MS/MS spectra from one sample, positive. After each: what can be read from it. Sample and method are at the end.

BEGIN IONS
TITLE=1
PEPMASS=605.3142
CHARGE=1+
605.3120 999 precursor
279.1140 374
335.1768 281
271.2054 160 C19H27O+
223.0520 115 C11H12O3P+
549.2516 79
297.1251 62
215.1428 55 C15H19O+
493.1889 54
343.0858 46
END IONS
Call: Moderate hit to Bis (2,4-di-tert-butylphenyl) pentaerythritol diphosphite, CC(C)(C)c1ccc(OP2OCC3(CO2)COP(Oc2ccc(C(C)(C)C)cc2C(C)(C)C)OC3)c(C(C)(C)C)c1; C33H50O6P2 as [M+H]+. The formula is firmer than the structure. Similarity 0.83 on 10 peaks. Eluted at 440 s.

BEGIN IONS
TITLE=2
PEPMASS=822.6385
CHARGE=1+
822.6360 999 precursor
184.0730 144 C5H15NO4P+
807.6326 112
748.5595 22 C44H79NO6P+
788.6149 15
764.6074 13
624.5679 13
763.5807 11
END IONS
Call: Level 3: PC O-40:5 | C48H88NO7P | [M+H]+. Eluted at 459 s.

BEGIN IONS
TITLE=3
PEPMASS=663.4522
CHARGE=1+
663.4529 999 precursor
607.3901 360 C38H56O4P+
495.2653 310 C30H40O4P+
551.3276 292 C34H48O4P+
439.2023 81 C26H32O4P+
575.5020 76
615.4944 29
383.1404 21 C22H24O4P+
610.5380 20
END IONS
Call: Tris(2,4-di-tert-butylphenyl)phosphate, C42H63O4P, [M+H]+, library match (level 2). SMILES CC(C)(C)c1ccc(OP(=O)(Oc2ccc(C(C)(C)C)cc2C(C)(C)C)Oc2ccc(C(C)(C)C)cc2C(C)(C)C)c(C(C)(C)C)c1. Compound class: Organic acids and derivatives / Organic phosphoric acids and derivatives. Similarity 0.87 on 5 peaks. Eluted at 461 s.

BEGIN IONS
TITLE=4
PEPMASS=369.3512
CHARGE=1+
369.3494 999 precursor
147.1160 232 C11H15+
161.1312 158 C12H17+
135.1153 152
133.1008 98 C10H13+
175.1471 94 C13H19+
119.0848 87 C9H11+
149.1300 69
189.1624 63 C14H21+
121.1027 56
END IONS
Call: Ion formula C27H45+; adduct and structure open. Class: Steroids and steroid derivatives. Possibly formed in the source. Eluted at 465 s.

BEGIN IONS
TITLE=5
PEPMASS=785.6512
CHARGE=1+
785.6504 999 precursor
184.0734 365 C5H15NO4P+
369.3521 294 C27H45+
738.6041 115 C43H83N2O5P+•
663.4529 108
721.5089 96
721.5687 67
607.3880 36
767.6533 32
712.5842 31
END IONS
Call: Fragments are those of a sphingomyelin. Mass fits SM 40:2;O2, C45H89N2O6P, as [M+H]+. Eluted at 471 s.

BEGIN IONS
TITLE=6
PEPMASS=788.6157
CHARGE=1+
788.6149 999 precursor
184.0737 298 C5H15NO4P+
785.6480 145
369.3520 13 C27H45+
786.0942 13
END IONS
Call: Fragments are those of a phosphatidylcholine. Mass fits PC 36:1, C44H86NO8P, as [M+H]+. Only the total of carbons and double bonds is known. Eluted at 471 s.

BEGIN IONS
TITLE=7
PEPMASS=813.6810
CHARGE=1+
813.6754 999 precursor
184.0734 292 C5H15NO4P+
810.5989 187
788.6137 112
792.6663 12
END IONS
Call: Lipid: SM 42:2;O2 (C47H93N2O6P, [M+H]+). Eluted at 471 s.

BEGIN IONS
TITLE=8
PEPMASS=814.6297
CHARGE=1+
184.0738 999 C5H15NO4P+
185.0763 56
END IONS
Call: PC 38:2, C46H88NO8P, [M+H]+; phosphatidylcholine by its class-specific fragments. Only the total of carbons and double bonds is known. Eluted at 471 s.

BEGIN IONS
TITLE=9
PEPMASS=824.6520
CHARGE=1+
824.6495 999 precursor
808.5822 316
184.0726 230 C5H15NO4P+
806.6246 135
782.5668 112
813.6818 49
780.5791 37
749.5023 19
748.6107 18
625.5126 16 C34H74O7P+
END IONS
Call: [M+H]+ of PC O-40:4, C48H90NO7P (rule-based lipid annotation). Eluted at 477 s.

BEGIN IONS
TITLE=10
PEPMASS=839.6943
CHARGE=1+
839.6949 999 precursor
800.6648 854
799.6608 739
184.0730 589 C5H15NO4P+
790.6254 168
790.6727 107 C48H91N2O4P+•
END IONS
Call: sphingomyelin; SM 44:3;O2; C49H95N2O6P; [M+H]+. Eluted at 485 s.

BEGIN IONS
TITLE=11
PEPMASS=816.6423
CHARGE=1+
184.0730 999 C5H15NO4P+
696.5905 477
369.3512 194 C27H45+
628.6001 163 C42H78NO2+
185.0755 160
643.5266 144
186.0775 82
758.5633 66 C42H81NO8P+
685.2018 52
685.5508 49 C40H78O6P+
END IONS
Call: Lipid: PC 38:1 (C46H90NO8P, [M+H]+). Only the total of carbons and double bonds is known. Eluted at 492 s.

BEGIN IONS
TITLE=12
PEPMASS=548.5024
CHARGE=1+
475.4126 999 C31H55O3+
419.3511 929 C27H47O3+
548.5022 694 precursor
149.0596 615 C9H9O2+
149.0224 319
167.0699 286 C9H11O3+
391.2836 211
531.4771 115 C35H63O3+
163.1111 108 C11H15O+
107.0497 84 C7H7O+
END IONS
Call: Ion formula C35H66NO3+; adduct and structure open. Class: Fatty Acyls. Eluted at 494 s.

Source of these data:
Source: Homo sapiens
Material: plasma
Data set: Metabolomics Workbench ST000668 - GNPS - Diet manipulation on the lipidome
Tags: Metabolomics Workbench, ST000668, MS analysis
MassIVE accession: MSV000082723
